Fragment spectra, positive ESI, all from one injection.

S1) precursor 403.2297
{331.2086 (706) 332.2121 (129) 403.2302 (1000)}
Ion C18H36NaO8+, likely [M+Na]+ of C18H36O8; structure open. Class: Carboxylic acids and derivatives. Retention time: 198 s.
Peak formulas, by exact mass: 331.2086 C15H32NaO6+ (loss of C3H4O2); 403.2302 precursor
Structure candidates for C18H36O8 [M+Na]+, most likely first: CCC(C)COCCOCCOCCOCCOCCOCCC(=O)O, p=30%; CCCCCOCCOCCOCCOCCOCCOCCC(=O)O, p=30%; other, p=40%

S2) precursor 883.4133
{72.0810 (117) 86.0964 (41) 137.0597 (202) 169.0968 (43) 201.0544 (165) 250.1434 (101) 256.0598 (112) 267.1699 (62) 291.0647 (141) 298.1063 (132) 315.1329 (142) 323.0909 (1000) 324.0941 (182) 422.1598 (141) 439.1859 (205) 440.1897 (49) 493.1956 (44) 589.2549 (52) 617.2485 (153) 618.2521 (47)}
Unassigned. Retention time: 201 s.

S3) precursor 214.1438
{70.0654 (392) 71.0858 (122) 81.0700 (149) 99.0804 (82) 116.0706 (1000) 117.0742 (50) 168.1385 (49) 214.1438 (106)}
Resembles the [M+H]+ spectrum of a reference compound (CCCCCCCCCCCC(=O)N1CCCC1C(=O)O, m/z 298.2377); the precursor differs by -C6H12. Formula C11H19NO3, [M+H]+. Suggests C6H12 fewer (shorter chain). The link is tentative. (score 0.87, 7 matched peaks). Retention time: 179 s.
Peak formulas, by exact mass: 70.0654 C4H8N+ (loss of C7H12O3); 71.0858 C5H11+ (loss of C6H9NO3); 81.0700 C6H9+ (loss of C5H11NO3); 99.0804 C6H11O+ (loss of C5H9NO2); 116.0706 C5H10NO2+ (loss of C6H10O); 168.1385 C10H18NO+ (loss of CH2O2); 214.1438 precursor

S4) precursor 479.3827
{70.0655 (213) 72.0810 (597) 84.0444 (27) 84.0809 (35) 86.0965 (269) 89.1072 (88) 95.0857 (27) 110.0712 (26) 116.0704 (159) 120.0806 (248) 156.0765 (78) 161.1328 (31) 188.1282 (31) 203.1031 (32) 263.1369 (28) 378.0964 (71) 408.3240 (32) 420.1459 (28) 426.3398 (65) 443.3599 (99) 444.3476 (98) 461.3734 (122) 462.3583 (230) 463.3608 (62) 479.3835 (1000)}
Ion formula C28H51N2O4+; adduct and structure open. Retention time: 184 s.
Peak formulas, by exact mass: 70.0655 C4H8N+; 72.0810 C4H10N+; 84.0444 C4H6NO+; 84.0809 C5H10N+; 86.0965 C5H12N+; 89.1072 C4H13N2+; 95.0857 C7H11+; 116.0704 C5H10NO2+; 120.0806 C8H10N+; 161.1328 C12H17+; 188.1282 C9H18NO3+; 203.1031 C8H15N2O4+; 408.3240 C28H42NO+ (loss of H9NO3); 444.3476 C28H46NO3+ (loss of H2O + NH3); 461.3734 C28H49N2O3+ (loss of H2O); 462.3583 C28H48NO4+ (loss of NH3); 479.3835 precursor

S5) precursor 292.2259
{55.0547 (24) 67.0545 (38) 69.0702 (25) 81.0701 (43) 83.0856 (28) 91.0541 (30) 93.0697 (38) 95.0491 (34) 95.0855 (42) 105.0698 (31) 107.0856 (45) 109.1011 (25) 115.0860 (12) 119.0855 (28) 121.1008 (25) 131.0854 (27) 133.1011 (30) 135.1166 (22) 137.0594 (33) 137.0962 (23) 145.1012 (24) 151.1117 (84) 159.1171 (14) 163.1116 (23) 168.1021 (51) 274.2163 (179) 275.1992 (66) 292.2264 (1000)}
Ion formula C18H30NO2+; adduct and structure open. Possibly formed in the source. Retention time: 203 s.
Peak formulas, by exact mass: 55.0547 C4H7+; 67.0545 C5H7+; 69.0702 C5H9+; 81.0701 C6H9+; 83.0856 C6H11+; 91.0541 C7H7+; 93.0697 C7H9+ (loss of C11H21NO2); 95.0491 C6H7O+ (loss of C12H23NO); 95.0855 C7H11+ (loss of C11H19NO2); 105.0698 C8H9+ (loss of C10H21NO2); 107.0856 C8H11+ (loss of C10H19NO2); 109.1011 C8H13+ (loss of C10H17NO2); 119.0855 C9H11+ (loss of C9H19NO2); 121.1008 C9H13+ (loss of C9H17NO2); 131.0854 C10H11+ (loss of C8H19NO2); 133.1011 C10H13+ (loss of C8H17NO2); 135.1166 C10H15+ (loss of C8H15NO2); 137.0594 C8H9O2+ (loss of C10H21N); 137.0962 C9H13O+ (loss of C9H17NO); 145.1012 C11H13+ (loss of C7H17NO2); 151.1117 C10H15O+ (loss of C8H15NO); 159.1171 C12H15+ (loss of C6H15NO2); 163.1116 C11H15O+ (loss of C7H15NO); 168.1021 C9H14NO2+ (loss of C9H16); 274.2163 C18H28NO+ (loss of H2O); 275.1992 C18H27O2+ (loss of NH3); 292.2264 precursor

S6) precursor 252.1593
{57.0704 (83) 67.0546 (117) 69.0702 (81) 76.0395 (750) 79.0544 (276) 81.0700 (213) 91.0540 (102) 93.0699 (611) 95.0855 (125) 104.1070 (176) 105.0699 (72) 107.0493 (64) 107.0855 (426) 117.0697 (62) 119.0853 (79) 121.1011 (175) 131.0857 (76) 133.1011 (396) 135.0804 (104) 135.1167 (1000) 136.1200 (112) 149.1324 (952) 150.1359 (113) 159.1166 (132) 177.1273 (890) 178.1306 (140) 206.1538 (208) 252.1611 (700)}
Ion formula C14H22NO3+; adduct and structure open. Class: Carboxylic acids and derivatives. Retention time: 167 s.
Peak formulas, by exact mass: 57.0704 C4H9+ (loss of C10H13NO3); 67.0546 C5H7+ (loss of C9H15NO3); 69.0702 C5H9+ (loss of C9H13NO3); 76.0395 C2H6NO2+ (loss of C12H16O); 79.0544 C6H7+ (loss of C8H15NO3); 81.0700 C6H9+ (loss of C8H13NO3); 91.0540 C7H7+ (loss of C7H15NO3); 93.0699 C7H9+ (loss of C7H13NO3); 95.0855 C7H11+ (loss of C7H11NO3); 104.1070 C5H14NO+ (loss of C9H8O2); 105.0699 C8H9+ (loss of C6H13NO3); 107.0493 C7H7O+ (loss of C7H15NO2); 107.0855 C8H11+ (loss of C6H11NO3); 117.0697 C9H9+ (loss of C5H13NO3); 119.0853 C9H11+ (loss of C5H11NO3); 121.1011 C9H13+ (loss of C5H9NO3); 131.0857 C10H11+ (loss of C4H11NO3); 133.1011 C10H13+ (loss of C4H9NO3); 135.0804 C9H11O+ (loss of C5H11NO2); 135.1167 C10H15+ (loss of C4H7NO3); 149.1324 C11H17+ (loss of C3H5NO3); 159.1166 C12H15+ (loss of C2H7NO3); 177.1273 C12H17O+ (loss of C2H5NO2); 206.1538 C13H20NO+ (loss of CH2O2); 252.1611 precursor

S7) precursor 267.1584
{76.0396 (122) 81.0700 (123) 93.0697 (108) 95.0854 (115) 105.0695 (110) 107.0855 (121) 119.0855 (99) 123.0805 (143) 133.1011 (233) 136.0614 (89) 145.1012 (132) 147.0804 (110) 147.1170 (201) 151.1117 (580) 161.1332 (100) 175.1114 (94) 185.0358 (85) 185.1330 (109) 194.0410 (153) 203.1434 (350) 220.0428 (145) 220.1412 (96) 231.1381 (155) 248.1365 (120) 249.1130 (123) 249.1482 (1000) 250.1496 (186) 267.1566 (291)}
Ion formula C15H23O4+; adduct and structure open. Retention time: 173 s.
Peak formulas, by exact mass: 81.0700 C6H9+ (loss of C9H14O4); 93.0697 C7H9+ (loss of C8H14O4); 95.0854 C7H11+ (loss of C8H12O4); 105.0695 C8H9+ (loss of C7H14O4); 107.0855 C8H11+ (loss of C7H12O4); 119.0855 C9H11+ (loss of C6H12O4); 123.0805 C8H11O+ (loss of C7H12O3); 133.1011 C10H13+ (loss of C5H10O4); 145.1012 C11H13+ (loss of C4H10O4); 147.0804 C10H11O+ (loss of C5H12O3); 147.1170 C11H15+ (loss of C4H8O4); 151.1117 C10H15O+ (loss of C5H8O3); 161.1332 C12H17+ (loss of C3H6O4); 175.1114 C12H15O+ (loss of C3H8O3); 185.1330 C14H17+ (loss of CH6O4); 203.1434 C14H19O+ (loss of CH2O2 + H2O); 231.1381 C15H19O2+ (loss of 2 H2O); 249.1482 C15H21O3+ (loss of H2O); 267.1566 precursor

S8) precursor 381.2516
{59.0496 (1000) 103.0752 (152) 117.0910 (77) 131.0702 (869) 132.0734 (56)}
Unassigned. Retention time: 198 s.

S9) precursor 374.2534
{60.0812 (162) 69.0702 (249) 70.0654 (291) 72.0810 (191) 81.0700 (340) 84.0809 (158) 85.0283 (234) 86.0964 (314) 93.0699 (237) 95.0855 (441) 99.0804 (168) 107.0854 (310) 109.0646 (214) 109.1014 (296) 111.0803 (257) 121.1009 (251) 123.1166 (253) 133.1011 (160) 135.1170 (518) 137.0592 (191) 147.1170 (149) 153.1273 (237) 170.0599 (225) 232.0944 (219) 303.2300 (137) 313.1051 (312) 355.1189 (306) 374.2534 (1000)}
CAR 12:1;O2, C19H35NO6, [M+H]+; acylcarnitine by its class-specific fragments. Retention time: 182 s.
Peak formulas, by exact mass: 60.0812 C3H10N+; 69.0702 C5H9+; 70.0654 C4H8N+; 72.0810 C4H10N+; 81.0700 C6H9+; 84.0809 C5H10N+; 85.0283 C4H5O2+; 86.0964 C5H12N+; 93.0699 C7H9+; 95.0855 C7H11+; 99.0804 C6H11O+; 107.0854 C8H11+; 109.0646 C7H9O+; 109.1014 C8H13+; 111.0803 C7H11O+; 121.1009 C9H13+; 123.1166 C9H15+; 133.1011 C10H13+; 135.1170 C10H15+; 137.0592 C8H9O2+; 147.1170 C11H15+; 153.1273 C10H17O+; 170.0599 C11H8NO+; 374.2534 precursor

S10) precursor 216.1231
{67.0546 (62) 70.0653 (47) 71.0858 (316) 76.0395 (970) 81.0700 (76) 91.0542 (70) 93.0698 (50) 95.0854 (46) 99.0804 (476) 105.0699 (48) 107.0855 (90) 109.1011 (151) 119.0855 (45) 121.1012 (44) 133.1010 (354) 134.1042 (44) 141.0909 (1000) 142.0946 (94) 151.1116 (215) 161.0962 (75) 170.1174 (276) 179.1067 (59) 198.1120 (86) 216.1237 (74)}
Ion C10H18NO4+, likely [M+H]+ of C10H17NO4; structure open. Class: Carboxylic acids and derivatives. Retention time: 160 s.
Peak formulas, by exact mass: 67.0546 C5H7+ (loss of C5H11NO4); 70.0653 C4H8N+ (loss of C6H10O4); 71.0858 C5H11+ (loss of C5H7NO4); 76.0395 C2H6NO2+ (loss of C8H12O2); 81.0700 C6H9+ (loss of C4H9NO4); 91.0542 C7H7+ (loss of C3H11NO4); 93.0698 C7H9+ (loss of C3H9NO4); 95.0854 C7H11+ (loss of C3H7NO4); 99.0804 C6H11O+ (loss of C4H7NO3); 105.0699 C8H9+ (loss of C2H9NO4); 107.0855 C8H11+ (loss of C2H7NO4); 109.1011 C8H13+ (loss of C2H5NO4); 119.0855 C9H11+ (loss of CH7NO4); 121.1012 C9H13+ (loss of CH5NO4); 141.0909 C8H13O2+ (loss of C2H5NO2); 170.1174 C9H16NO2+ (loss of CH2O2); 198.1120 C10H16NO3+ (loss of H2O); 216.1237 precursor
Structure candidates for C10H17NO4 [M+H]+, most likely first: CCCCCC(=O)CC(=O)NCC(=O)O (in silico), p=21%; other, p=79%

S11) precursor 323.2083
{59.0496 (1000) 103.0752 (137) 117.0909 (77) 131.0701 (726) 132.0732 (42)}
Ion C15H31O7+, likely [M+H]+ of C15H30O7; structure open. Class: Organooxygen compounds. Retention time: 174 s.
Peak formulas, by exact mass: 59.0496 C3H7O+; 103.0752 C5H11O2+; 117.0909 C6H13O2+; 131.0701 C6H11O3+ (loss of C9H20O4)
Structure candidates for C15H30O7 [M+H]+, most likely first: CC(O)COC(C)COC(C)COC(C)COC(C)C(=O)O (in silico), p=16%; CC(O)COC(C)COC(C)COC(C)COCCC(=O)O, p=3%; other, p=81%

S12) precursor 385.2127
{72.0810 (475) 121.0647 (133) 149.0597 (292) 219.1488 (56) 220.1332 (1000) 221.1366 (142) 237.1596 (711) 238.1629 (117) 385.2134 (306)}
Ion formula C22H29N2O4+; adduct and structure open. Retention time: 177 s.
Peak formulas, by exact mass: 72.0810 C4H10N+; 121.0647 C8H9O+; 149.0597 C9H9O2+; 219.1488 C13H19N2O+ (loss of C9H10O3); 220.1332 C13H18NO2+ (loss of C9H11NO2); 237.1596 C13H21N2O2+ (loss of C9H8O2); 385.2134 precursor

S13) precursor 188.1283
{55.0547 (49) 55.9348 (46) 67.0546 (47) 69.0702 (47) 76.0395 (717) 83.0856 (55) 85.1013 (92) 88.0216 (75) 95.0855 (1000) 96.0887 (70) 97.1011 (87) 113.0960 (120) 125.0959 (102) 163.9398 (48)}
Ion C9H18NO3+, likely [M+H]+ of C9H17NO3; structure open. Class: Carboxylic acids and derivatives. Retention time: 166 s.
Peak formulas, by exact mass: 55.0547 C4H7+ (loss of C5H11NO3); 67.0546 C5H7+ (loss of C4H11NO3); 69.0702 C5H9+ (loss of C4H9NO3); 76.0395 C2H6NO2+ (loss of C7H12O); 83.0856 C6H11+ (loss of C3H7NO3); 85.1013 C6H13+ (loss of C3H5NO3); 95.0855 C7H11+ (loss of C2H7NO3); 97.1011 C7H13+ (loss of C2H5NO3); 113.0960 C7H13O+ (loss of C2H5NO2); 125.0959 C8H13O+ (loss of CH5NO2)
Structure candidates for C9H17NO3 [M+H]+, most likely first: N-Heptanoylglycine, CCCCCCC(=O)NCC(=O)O, p=46%; 4-methylhexanoylglycine, CCC(C)CCC(=O)NCC(=O)O, p=14%; CC(C)CCCC(=O)NCC(=O)O (in silico), p=4%; other, p=36%

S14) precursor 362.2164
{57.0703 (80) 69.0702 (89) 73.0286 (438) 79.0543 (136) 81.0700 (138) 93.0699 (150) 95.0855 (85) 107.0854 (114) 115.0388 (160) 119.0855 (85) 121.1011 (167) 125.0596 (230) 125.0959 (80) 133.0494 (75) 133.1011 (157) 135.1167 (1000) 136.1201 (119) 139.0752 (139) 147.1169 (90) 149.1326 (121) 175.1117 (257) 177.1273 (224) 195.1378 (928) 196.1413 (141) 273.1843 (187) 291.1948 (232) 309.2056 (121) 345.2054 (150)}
Ion C17H32NO7+, likely [M+NH4]+ of C17H28O7; structure open. Retention time: 184 s.
Peak formulas, by exact mass: 57.0703 C4H9+; 69.0702 C5H9+; 73.0286 C3H5O2+; 79.0543 C6H7+; 81.0700 C6H9+; 93.0699 C7H9+; 95.0855 C7H11+; 107.0854 C8H11+; 115.0388 C5H7O3+; 119.0855 C9H11+; 121.1011 C9H13+; 125.0596 C7H9O2+; 125.0959 C8H13O+; 133.0494 C5H9O4+; 133.1011 C10H13+; 135.1167 C10H15+; 139.0752 C8H11O2+; 147.1169 C11H15+; 149.1326 C11H17+; 175.1117 C12H15O+ (loss of C5H17NO6); 177.1273 C12H17O+ (loss of C5H15NO6); 195.1378 C12H19O2+ (loss of C5H13NO5)

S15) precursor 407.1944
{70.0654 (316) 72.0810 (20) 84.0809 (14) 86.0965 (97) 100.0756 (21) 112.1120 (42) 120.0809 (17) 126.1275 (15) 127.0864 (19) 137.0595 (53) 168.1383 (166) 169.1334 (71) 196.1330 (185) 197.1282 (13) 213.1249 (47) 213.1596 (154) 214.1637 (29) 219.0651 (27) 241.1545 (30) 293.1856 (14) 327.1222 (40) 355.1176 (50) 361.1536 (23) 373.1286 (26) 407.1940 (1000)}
Ion C22H28N2NaO4+, likely [M+Na]+ of C22H28N2O4; structure open. This ion alone may not settle the call. Retention time: 177 s.
Peak formulas, by exact mass: 70.0654 C4H8N+; 72.0810 C4H10N+; 84.0809 C5H10N+; 86.0965 C5H12N+; 100.0756 C5H10NO+; 112.1120 C7H14N+; 120.0809 C8H10N+; 126.1275 C8H16N+; 127.0864 C6H11N2O+; 137.0595 C8H9O2+; 168.1383 C10H18NO+; 169.1334 C9H17N2O+; 196.1330 C11H18NO2+; 197.1282 C10H17N2O2+; 213.1249 C13H18NaO+ (loss of C9H10N2O3); 213.1596 C11H21N2O2+ (loss of C11H7NaO2); 219.0651 C12H11O4+ (loss of C10H17N2Na); 241.1545 C12H21N2O3+ (loss of C10H7NaO); 361.1536 C20H22N2NaO3+ (loss of C2H6O); 407.1940 precursor

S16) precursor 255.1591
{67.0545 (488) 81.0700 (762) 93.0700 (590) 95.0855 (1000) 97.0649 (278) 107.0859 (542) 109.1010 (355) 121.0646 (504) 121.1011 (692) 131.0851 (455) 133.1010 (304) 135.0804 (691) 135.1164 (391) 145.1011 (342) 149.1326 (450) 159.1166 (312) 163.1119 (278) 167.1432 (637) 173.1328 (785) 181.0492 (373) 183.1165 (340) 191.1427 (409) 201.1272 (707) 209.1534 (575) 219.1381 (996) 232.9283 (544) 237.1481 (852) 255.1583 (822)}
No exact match. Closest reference: FA 18:2;O3 ([M+H-H2O]+ 311.2217), shifted by -56.0626 (-C4H8). Ion formula C14H23O4+. The formula is firmer than the structure. Retention time: 162 s.
Peak formulas, by exact mass: 67.0545 C5H7+ (loss of C9H16O4); 81.0700 C6H9+ (loss of C8H14O4); 93.0700 C7H9+ (loss of C7H14O4); 95.0855 C7H11+ (loss of C7H12O4); 97.0649 C6H9O+ (loss of C8H14O3); 107.0859 C8H11+ (loss of C6H12O4); 109.1010 C8H13+ (loss of C6H10O4); 121.0646 C8H9O+ (loss of C6H14O3); 121.1011 C9H13+ (loss of C5H10O4); 131.0851 C10H11+ (loss of C4H12O4); 133.1010 C10H13+ (loss of C4H10O4); 135.0804 C9H11O+ (loss of C5H12O3); 135.1164 C10H15+ (loss of C4H8O4); 145.1011 C11H13+ (loss of C3H10O4); 149.1326 C11H17+ (loss of C3H6O4); 159.1166 C12H15+ (loss of C2H8O4); 163.1119 C11H15O+ (loss of C3H8O3); 173.1328 C13H17+ (loss of CH6O4); 183.1165 C14H15+ (loss of H8O4); 201.1272 C14H17O+ (loss of 3 H2O); 219.1381 C14H19O2+ (loss of 2 H2O); 237.1481 C14H21O3+ (loss of H2O); 255.1583 precursor

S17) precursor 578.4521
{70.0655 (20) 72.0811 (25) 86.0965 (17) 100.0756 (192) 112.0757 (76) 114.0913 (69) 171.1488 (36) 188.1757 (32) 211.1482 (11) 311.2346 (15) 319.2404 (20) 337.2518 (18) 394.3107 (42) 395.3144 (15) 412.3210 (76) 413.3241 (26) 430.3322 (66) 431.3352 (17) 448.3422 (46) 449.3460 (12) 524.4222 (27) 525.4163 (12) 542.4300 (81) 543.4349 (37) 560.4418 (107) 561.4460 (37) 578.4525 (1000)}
Ion C33H60N3O5+, likely [M+H]+ of C33H59N3O5; structure open. Class: Steroids and steroid derivatives. Retention time: 207 s.
Peak formulas, by exact mass: 70.0655 C4H8N+; 72.0811 C4H10N+; 86.0965 C5H12N+; 100.0756 C5H10NO+; 112.0757 C6H10NO+; 114.0913 C6H12NO+; 171.1488 C9H19N2O+; 188.1757 C9H22N3O+; 211.1482 C16H19+; 311.2346 C17H31N2O3+; 430.3322 C27H44NO3+ (loss of C6H16N2O2); 448.3422 C27H46NO4+ (loss of C6H14N2O); 524.4222 C33H54N3O2+ (loss of 3 H2O); 542.4300 C33H56N3O3+ (loss of 2 H2O); 560.4418 C33H58N3O4+ (loss of H2O); 578.4525 precursor
Structure candidates for C33H59N3O5 [M+H]+, most likely first: CC(=O)NCCCCNCCCNC(=O)CCC(C)C1CCC2C3C(O)C(O)C4CC(O)CCC4(C)C3CCC12C, p=12%; N-acetyl-spermidine-CA, CC(=O)NCCCCNCCCNC(=O)CCC(C)C1CCC2C3C(O)CC4CC(O)CCC4(C)C3CC(O)C12C, p=9%; CC(=O)NCCCNCCCCNC(=O)CCC(C)C1CCC2C3C(O)CC4CC(O)CCC4(C)C3CC(O)C12C (in silico), p=3%; other, p=76%

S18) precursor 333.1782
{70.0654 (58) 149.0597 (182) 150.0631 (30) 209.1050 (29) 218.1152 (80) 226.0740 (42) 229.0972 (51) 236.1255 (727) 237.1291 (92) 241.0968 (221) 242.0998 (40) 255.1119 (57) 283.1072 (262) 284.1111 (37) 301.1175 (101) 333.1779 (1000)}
Ion C16H26N2NaO4+, likely [M+Na]+ of C16H26N2O4; structure open. Retention time: 180 s.
Peak formulas, by exact mass: 70.0654 C4H8N+; 149.0597 C9H9O2+ (loss of C7H17N2NaO2); 218.1152 C11H17NNaO2+ (loss of C5H9NO2); 236.1255 C11H19NNaO3+ (loss of C5H7NO); 333.1779 precursor

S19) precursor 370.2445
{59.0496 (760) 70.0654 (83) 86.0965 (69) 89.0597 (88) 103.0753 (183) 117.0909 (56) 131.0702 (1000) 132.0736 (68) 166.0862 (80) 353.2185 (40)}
Ion C16H36NO8+, likely [M+NH4]+ of C16H32O8; structure open. Retention time: 166 s.
Peak formulas, by exact mass: 59.0496 C3H7O+; 89.0597 C4H9O2+; 103.0753 C5H11O2+; 117.0909 C6H13O2+; 131.0702 C6H11O3+; 166.0862 C9H12NO2+; 353.2185 C16H33O8+ (loss of NH3)

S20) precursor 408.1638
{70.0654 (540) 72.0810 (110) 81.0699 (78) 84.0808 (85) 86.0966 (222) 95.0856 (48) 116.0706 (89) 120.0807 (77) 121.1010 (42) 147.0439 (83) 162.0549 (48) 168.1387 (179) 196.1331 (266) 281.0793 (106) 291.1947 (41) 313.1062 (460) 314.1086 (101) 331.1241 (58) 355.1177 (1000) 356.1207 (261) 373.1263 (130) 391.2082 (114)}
Ion formula C20H26NO8+; adduct and structure open. Retention time: 182 s.
Peak formulas, by exact mass: 81.0699 C6H9+; 95.0856 C7H11+; 121.1010 C9H13+; 147.0439 C9H7O2+; 162.0549 C9H8NO2+; 168.1387 C10H18NO+; 196.1331 C11H18NO2+; 281.0793 C17H13O4+ (loss of C3H13NO4); 313.1062 C18H17O5+ (loss of C2H9NO3); 355.1177 C20H19O6+ (loss of 2 H2O + NH3); 373.1263 C20H21O7+ (loss of H2O + NH3)

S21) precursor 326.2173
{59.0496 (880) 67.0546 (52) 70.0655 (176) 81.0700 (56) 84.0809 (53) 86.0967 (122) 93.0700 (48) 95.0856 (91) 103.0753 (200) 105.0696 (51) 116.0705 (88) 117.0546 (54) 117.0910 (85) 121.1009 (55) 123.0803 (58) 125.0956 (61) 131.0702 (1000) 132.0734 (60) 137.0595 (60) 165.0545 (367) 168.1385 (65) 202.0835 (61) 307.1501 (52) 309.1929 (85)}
Ion C14H32NO7+, likely [M+NH4]+ of C14H28O7; structure open. Retention time: 161 s.
Peak formulas, by exact mass: 59.0496 C3H7O+; 67.0546 C5H7+; 81.0700 C6H9+; 93.0700 C7H9+; 95.0856 C7H11+; 103.0753 C5H11O2+; 105.0696 C8H9+; 117.0546 C5H9O3+; 117.0910 C6H13O2+; 121.1009 C9H13+; 123.0803 C8H11O+; 125.0956 C8H13O+; 131.0702 C6H11O3+ (loss of C8H21NO4); 137.0595 C8H9O2+ (loss of C6H23NO5); 165.0545 C9H9O3+ (loss of C5H23NO4); 168.1385 C10H18NO+ (loss of C4H14O6)

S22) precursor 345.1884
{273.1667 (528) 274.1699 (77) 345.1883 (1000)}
Ion C15H30NaO7+, likely [M+Na]+ of C15H30O7; structure open. Retention time: 176 s.
Peak formulas, by exact mass: 273.1667 C12H26NaO5+ (loss of C3H4O2); 345.1883 precursor
Structure candidates for C15H30O7 [M+Na]+, most likely first: CC(O)COC(C)COC(C)COC(C)COCCC(=O)O, p=22%; CC(O)COC(C)COC(C)COC(C)COC(C)C(=O)O (in silico), p=12%; CCCCOCCOCCOCCOCCOCCC(=O)O, p=7%; other, p=59%

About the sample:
Source: Mus musculus
MS platform: Q Exactive
Study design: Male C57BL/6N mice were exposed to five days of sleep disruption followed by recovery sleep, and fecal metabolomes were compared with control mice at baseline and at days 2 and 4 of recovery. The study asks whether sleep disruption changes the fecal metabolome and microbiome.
Sample: strain: C57BL/6N; method: C18 UHPLC, Q Exactive, positive mode; material: feces
Data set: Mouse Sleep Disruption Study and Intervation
